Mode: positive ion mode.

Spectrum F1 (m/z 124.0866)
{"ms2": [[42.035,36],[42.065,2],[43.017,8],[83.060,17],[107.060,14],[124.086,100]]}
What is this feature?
Composition C6H10N3+; not identified further. Elutes at 101.1 min.
Peak assignments: 42.035 = C2H4N+ loss of C4H6N2; 83.060 = C4H7N2+ loss of C2H3N; 107.060 = C6H7N2+ loss of NH3; 124.086 = precursor

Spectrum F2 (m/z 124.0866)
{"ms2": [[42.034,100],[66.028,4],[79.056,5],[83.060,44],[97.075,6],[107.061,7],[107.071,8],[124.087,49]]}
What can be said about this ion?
Composition C6H10N3+; not identified further. Elutes at 97.0 min.
Peak assignments: 42.034 = C2H4N+ loss of C4H6N2; 83.060 = C4H7N2+ loss of C2H3N; 97.075 = C5H9N2+ loss of HCN; 107.061 = C6H7N2+ loss of NH3; 124.087 = precursor

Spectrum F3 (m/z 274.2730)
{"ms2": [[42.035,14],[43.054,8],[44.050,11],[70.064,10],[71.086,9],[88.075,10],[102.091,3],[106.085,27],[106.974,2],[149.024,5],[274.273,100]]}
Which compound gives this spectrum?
Composition C16H36NO2+; not identified further. Likely class: Organonitrogen compounds. Elutes at 103.4 min.
Candidates, with the chance of each: 0.30 Palmitic acid, CCCCCCCCCCCCCCCC(=O)O as [M+NH4]+; 0.20 Lauryldiethanolamine, CCCCCCCCCCCCN(CCO)CCO as [M+H]+; 0.50 none of these
Peak assignments: 42.035 = C2H4N+; 43.054 = C3H7+; 44.050 = C2H6N+; 70.064 = C4H8N+; 71.086 = C5H11+; 88.075 = C4H10NO+; 102.091 = C5H12NO+; 106.085 = C4H12NO2+; 274.273 = precursor

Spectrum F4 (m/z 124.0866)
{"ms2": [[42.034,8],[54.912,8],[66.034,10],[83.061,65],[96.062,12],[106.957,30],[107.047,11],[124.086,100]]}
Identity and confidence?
Composition C6H10N3+; not identified further. Likely class: Organonitrogen compounds. Elutes at 98.7 min.
Peak assignments: 42.034 = C2H4N+ loss of C4H6N2; 66.034 = C4H4N+ loss of C2H6N2; 83.061 = C4H7N2+ loss of C2H3N; 124.086 = precursor

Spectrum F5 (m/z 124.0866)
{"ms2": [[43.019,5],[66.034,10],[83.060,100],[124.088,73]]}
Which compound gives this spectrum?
Composition C6H10N3+; not identified further. Elutes at 99.4 min.
Peak assignments: 66.034 = C4H4N+ loss of C2H6N2; 83.060 = C4H7N2+ loss of C2H3N; 124.088 = precursor

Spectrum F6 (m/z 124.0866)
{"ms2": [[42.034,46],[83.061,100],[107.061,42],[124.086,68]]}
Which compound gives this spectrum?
Composition C6H10N3+; not identified further. Elutes at 100.5 min.
Peak assignments: 42.034 = C2H4N+ loss of C4H6N2; 83.061 = C4H7N2+ loss of C2H3N; 107.061 = C6H7N2+ loss of NH3; 124.086 = precursor

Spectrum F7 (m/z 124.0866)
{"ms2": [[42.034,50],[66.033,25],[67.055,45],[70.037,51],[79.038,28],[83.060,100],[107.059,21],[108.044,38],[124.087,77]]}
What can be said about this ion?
Composition C6H10N3+; not identified further. Elutes at 104.9 min.
Peak assignments: 42.034 = C2H4N+ loss of C4H6N2; 66.033 = C4H4N+ loss of C2H6N2; 67.055 = C5H7+ loss of CH3N3; 83.060 = C4H7N2+ loss of C2H3N; 107.059 = C6H7N2+ loss of NH3; 124.087 = precursor

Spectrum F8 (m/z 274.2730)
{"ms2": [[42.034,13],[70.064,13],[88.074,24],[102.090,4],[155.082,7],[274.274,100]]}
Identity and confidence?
Composition C16H36NO2+; not identified further. Elutes at 104.4 min.
Candidates, with the chance of each: 0.30 Palmitic acid, CCCCCCCCCCCCCCCC(=O)O as [M+NH4]+; 0.30 Lauryldiethanolamine, CCCCCCCCCCCCN(CCO)CCO as [M+H]+; 0.40 none of these
Peak assignments: 42.034 = C2H4N+; 70.064 = C4H8N+; 88.074 = C4H10NO+; 274.274 = precursor

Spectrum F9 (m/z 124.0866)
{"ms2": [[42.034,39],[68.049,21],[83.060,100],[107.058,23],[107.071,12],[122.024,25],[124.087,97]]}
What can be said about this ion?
Composition C6H10N3+; not identified further. Elutes at 99.3 min.
Peak assignments: 42.034 = C2H4N+ loss of C4H6N2; 68.049 = C4H6N+ loss of C2H4N2; 83.060 = C4H7N2+ loss of C2H3N; 124.087 = precursor

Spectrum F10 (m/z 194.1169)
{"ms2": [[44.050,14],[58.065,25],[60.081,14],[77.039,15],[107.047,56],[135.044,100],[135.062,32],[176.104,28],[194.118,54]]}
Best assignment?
Composition C11H16NO2+; not identified further. Elutes at 103.9 min.
Peak assignments: 44.050 = C2H6N+; 58.065 = C3H8N+; 60.081 = C3H10N+; 77.039 = C6H5+; 135.044 = C8H7O2+ loss of C3H9N; 194.118 = precursor

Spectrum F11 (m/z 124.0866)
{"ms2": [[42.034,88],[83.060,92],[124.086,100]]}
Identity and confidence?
Composition C6H10N3+; not identified further. Elutes at 104.1 min.
Peak assignments: 42.034 = C2H4N+ loss of C4H6N2; 83.060 = C4H7N2+ loss of C2H3N; 124.086 = precursor

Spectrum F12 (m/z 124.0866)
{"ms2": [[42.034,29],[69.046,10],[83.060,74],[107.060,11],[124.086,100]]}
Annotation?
Composition C6H10N3+; not identified further. Likely class: Organonitrogen compounds. Elutes at 101.0 min.
Peak assignments: 42.034 = C2H4N+ loss of C4H6N2; 69.046 = C3H5N2+ loss of C3H5N; 83.060 = C4H7N2+ loss of C2H3N; 107.060 = C6H7N2+ loss of NH3; 124.086 = precursor

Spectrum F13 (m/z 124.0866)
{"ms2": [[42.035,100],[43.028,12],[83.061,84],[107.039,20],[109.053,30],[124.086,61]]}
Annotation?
Composition C6H10N3+; not identified further. Elutes at 101.6 min.
Peak assignments: 42.035 = C2H4N+ loss of C4H6N2; 83.061 = C4H7N2+ loss of C2H3N; 124.086 = precursor

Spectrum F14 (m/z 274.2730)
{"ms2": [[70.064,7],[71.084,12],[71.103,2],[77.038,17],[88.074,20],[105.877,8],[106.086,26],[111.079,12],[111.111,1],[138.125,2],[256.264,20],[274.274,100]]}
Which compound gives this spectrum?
Composition C16H36NO2+; not identified further. Elutes at 102.8 min.
Candidates, with the chance of each: 0.30 Palmitic acid, CCCCCCCCCCCCCCCC(=O)O as [M+NH4]+; 0.20 Lauryldiethanolamine, CCCCCCCCCCCCN(CCO)CCO as [M+H]+; 0.50 none of these
Peak assignments: 70.064 = C4H8N+; 106.086 = C4H12NO2+; 111.079 = C7H11O+; 256.264 = C16H34NO+ loss of H2O; 274.274 = precursor

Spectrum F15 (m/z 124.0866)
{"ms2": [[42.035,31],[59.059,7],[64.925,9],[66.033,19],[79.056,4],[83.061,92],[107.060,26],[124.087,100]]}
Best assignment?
Composition C6H10N3+; not identified further. Elutes at 99.9 min.
Peak assignments: 42.035 = C2H4N+ loss of C4H6N2; 66.033 = C4H4N+ loss of C2H6N2; 83.061 = C4H7N2+ loss of C2H3N; 107.060 = C6H7N2+ loss of NH3; 124.087 = precursor

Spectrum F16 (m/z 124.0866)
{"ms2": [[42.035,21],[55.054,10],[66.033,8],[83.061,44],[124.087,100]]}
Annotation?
Composition C6H10N3+; not identified further. Elutes at 103.3 min.
Peak assignments: 42.035 = C2H4N+ loss of C4H6N2; 55.054 = C4H7+ loss of C2H3N3; 66.033 = C4H4N+ loss of C2H6N2; 83.061 = C4H7N2+ loss of C2H3N; 124.087 = precursor

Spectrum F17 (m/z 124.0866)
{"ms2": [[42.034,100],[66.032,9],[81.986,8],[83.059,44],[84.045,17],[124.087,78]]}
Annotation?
Composition C6H10N3+; not identified further. Elutes at 102.1 min.
Peak assignments: 42.034 = C2H4N+ loss of C4H6N2; 83.059 = C4H7N2+ loss of C2H3N; 124.087 = precursor

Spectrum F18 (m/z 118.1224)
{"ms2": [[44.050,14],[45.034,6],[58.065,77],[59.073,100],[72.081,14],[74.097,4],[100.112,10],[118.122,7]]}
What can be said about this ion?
Composition C6H16NO+; not identified further. Likely class: Organonitrogen compounds. Elutes at 98.3 min.
Peak assignments: 44.050 = C2H6N+ loss of C4H10O; 45.034 = C2H5O+ loss of C4H11N; 58.065 = C3H8N+ loss of C3H8O; 72.081 = C4H10N+ loss of C2H6O; 74.097 = C4H12N+ loss of C2H4O; 100.112 = C6H14N+ loss of H2O; 118.122 = precursor

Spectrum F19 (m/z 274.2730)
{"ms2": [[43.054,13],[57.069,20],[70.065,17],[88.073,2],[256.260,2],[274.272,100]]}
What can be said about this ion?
Composition C16H36NO2+; not identified further. Elutes at 101.7 min.
Candidates, with the chance of each: 0.19 Lauryldiethanolamine, CCCCCCCCCCCCN(CCO)CCO as [M+H]+; 0.12 Palmitic acid, CCCCCCCCCCCCCCCC(=O)O as [M+NH4]+; 0.69 none of these
Peak assignments: 43.054 = C3H7+; 57.069 = C4H9+; 70.065 = C4H8N+; 274.272 = precursor

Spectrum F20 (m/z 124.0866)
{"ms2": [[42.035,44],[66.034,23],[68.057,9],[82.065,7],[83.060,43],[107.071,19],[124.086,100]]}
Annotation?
Composition C6H10N3+; not identified further. Elutes at 98.1 min.
Peak assignments: 42.035 = C2H4N+ loss of C4H6N2; 66.034 = C4H4N+ loss of C2H6N2; 82.065 = C5H8N+ loss of CH2N2; 83.060 = C4H7N2+ loss of C2H3N; 124.086 = precursor

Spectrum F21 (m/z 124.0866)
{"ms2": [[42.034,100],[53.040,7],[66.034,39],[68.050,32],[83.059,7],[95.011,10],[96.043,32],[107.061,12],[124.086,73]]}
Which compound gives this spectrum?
C6H10N3+; most likely C6H9N3 as [M+H]+. No structure assigned. Elutes at 98.2 min.
Peak assignments: 42.034 = C2H4N+ loss of C4H6N2; 53.040 = C4H5+ loss of C2H5N3; 66.034 = C4H4N+ loss of C2H6N2; 68.050 = C4H6N+ loss of C2H4N2; 83.059 = C4H7N2+ loss of C2H3N; 107.061 = C6H7N2+ loss of NH3; 124.086 = precursor

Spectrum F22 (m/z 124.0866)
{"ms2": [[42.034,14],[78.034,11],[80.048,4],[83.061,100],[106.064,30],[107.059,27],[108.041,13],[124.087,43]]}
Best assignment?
Composition C6H10N3+; not identified further. Elutes at 97.6 min.
Peak assignments: 42.034 = C2H4N+ loss of C4H6N2; 78.034 = C5H4N+ loss of CH6N2; 83.061 = C4H7N2+ loss of C2H3N; 107.059 = C6H7N2+ loss of NH3; 124.087 = precursor

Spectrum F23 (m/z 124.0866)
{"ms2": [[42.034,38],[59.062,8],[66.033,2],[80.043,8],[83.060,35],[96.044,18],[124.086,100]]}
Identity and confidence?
Composition C6H10N3+; not identified further. Elutes at 102.7 min.
Peak assignments: 42.034 = C2H4N+ loss of C4H6N2; 59.062 = C2H7N2+ loss of C4H3N; 66.033 = C4H4N+ loss of C2H6N2; 83.060 = C4H7N2+ loss of C2H3N; 124.086 = precursor

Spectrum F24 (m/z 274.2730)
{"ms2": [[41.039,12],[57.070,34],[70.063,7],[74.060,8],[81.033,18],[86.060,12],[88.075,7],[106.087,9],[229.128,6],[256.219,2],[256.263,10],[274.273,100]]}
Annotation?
Composition C16H36NO2+; not identified further. Likely class: Fatty Acyls. Elutes at 103.4 min.
Peak assignments: 41.039 = C3H5+; 57.070 = C4H9+; 256.263 = C16H34NO+ loss of H2O; 274.273 = precursor

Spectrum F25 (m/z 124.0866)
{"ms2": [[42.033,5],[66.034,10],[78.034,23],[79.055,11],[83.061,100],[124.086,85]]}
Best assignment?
Composition C6H10N3+; not identified further. Likely class: Diazines. Elutes at 101.6 min.
Peak assignments: 42.033 = C2H4N+ loss of C4H6N2; 66.034 = C4H4N+ loss of C2H6N2; 78.034 = C5H4N+ loss of CH6N2; 83.061 = C4H7N2+ loss of C2H3N; 124.086 = precursor

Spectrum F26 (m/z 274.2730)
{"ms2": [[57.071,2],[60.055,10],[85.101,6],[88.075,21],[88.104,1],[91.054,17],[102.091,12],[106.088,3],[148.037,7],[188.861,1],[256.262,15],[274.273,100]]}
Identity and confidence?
Composition C16H36NO2+; not identified further. Elutes at 99.1 min.
Peak assignments: 57.071 = C4H9+; 85.101 = C6H13+; 256.262 = C16H34NO+ loss of H2O; 274.273 = precursor

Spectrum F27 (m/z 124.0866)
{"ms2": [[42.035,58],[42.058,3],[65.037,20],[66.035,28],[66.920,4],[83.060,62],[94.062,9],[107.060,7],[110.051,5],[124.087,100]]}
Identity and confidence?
Composition C6H10N3+; not identified further. Elutes at 98.7 min.
Peak assignments: 42.035 = C2H4N+ loss of C4H6N2; 65.037 = C5H5+ loss of CH5N3; 83.060 = C4H7N2+ loss of C2H3N; 107.060 = C6H7N2+ loss of NH3; 124.087 = precursor

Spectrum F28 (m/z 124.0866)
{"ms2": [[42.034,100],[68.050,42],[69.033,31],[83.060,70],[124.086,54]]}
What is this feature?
Composition C6H10N3+; not identified further. Likely class: Organonitrogen compounds. Elutes at 100.4 min.
Peak assignments: 42.034 = C2H4N+ loss of C4H6N2; 68.050 = C4H6N+ loss of C2H4N2; 83.060 = C4H7N2+ loss of C2H3N; 124.086 = precursor

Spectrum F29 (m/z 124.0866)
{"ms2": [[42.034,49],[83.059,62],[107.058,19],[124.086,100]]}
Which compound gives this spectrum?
Composition C6H10N3+; not identified further. Elutes at 104.7 min.
Peak assignments: 42.034 = C2H4N+ loss of C4H6N2; 83.059 = C4H7N2+ loss of C2H3N; 124.086 = precursor

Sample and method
Sample origin: Homo sapiens
Mass spectrometer: 6545 Q-TOF LC/MS
Project: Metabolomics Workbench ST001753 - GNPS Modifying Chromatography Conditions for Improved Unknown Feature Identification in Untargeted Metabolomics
